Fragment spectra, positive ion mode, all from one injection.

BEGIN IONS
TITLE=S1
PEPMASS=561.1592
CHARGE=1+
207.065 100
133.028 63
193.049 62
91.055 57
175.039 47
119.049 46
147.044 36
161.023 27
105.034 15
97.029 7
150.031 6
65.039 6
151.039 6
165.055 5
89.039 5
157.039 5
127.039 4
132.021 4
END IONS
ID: Composition C27H29O13+; not identified further. Confidence 1.00. Retention 8.5 min.
Annotated peaks: 207.065: C11H11O4+ | 193.049: C10H9O4+ | 175.039: C10H7O3+ | 165.055: C9H9O3+ | 161.023: C9H5O3+ | 151.039: C8H7O3+ | 147.044: C9H7O2+ | 133.028: C8H5O2+ | 127.039: C6H7O3+ | 119.049: C8H7O+ | 105.034: C7H5O+ | 97.029: C5H5O2+ | 91.055: C7H7+ | 89.039: C7H5+ | 65.039: C5H5+

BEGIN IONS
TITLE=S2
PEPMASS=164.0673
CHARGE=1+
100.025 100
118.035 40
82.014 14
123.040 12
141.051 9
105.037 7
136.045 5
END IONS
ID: No annotation. Retention 8.5 min.

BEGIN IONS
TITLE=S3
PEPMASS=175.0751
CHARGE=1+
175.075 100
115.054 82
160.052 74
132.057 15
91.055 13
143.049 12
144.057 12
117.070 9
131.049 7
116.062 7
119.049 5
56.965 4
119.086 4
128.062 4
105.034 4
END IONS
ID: Composition C11H11O2+; not identified further. Confidence 1.00. Retention 8.5 min.
Annotated peaks: 175.075: C11H11O2+ (precursor) | 160.052: C10H8O2+• | 144.057: C10H8O+• | 143.049: C10H7O+ loss of CH4O | 132.057: C9H8O+• | 131.049: C9H7O+ loss of C2H4O | 119.086: C9H11+ loss of C2O2 | 119.049: C8H7O+ loss of C3H4O | 117.070: C9H9+ loss of C2H2O2 | 115.054: C9H7+ loss of C2H4O2 | 105.034: C7H5O+ loss of C4H6O | 91.055: C7H7+ loss of C4H4O2

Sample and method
Organism: Arabidopsis thaliana
Instrument: Q Exactive
Genotype: wild type (Col)
Extract: methanol-water (1:1)
Material: leaves
Time: 0 h after wounding
Setting: ambient light
Treatment: wounding
Method: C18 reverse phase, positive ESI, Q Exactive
Project: Athaliana WT mutant 0-6h positive mode
Repository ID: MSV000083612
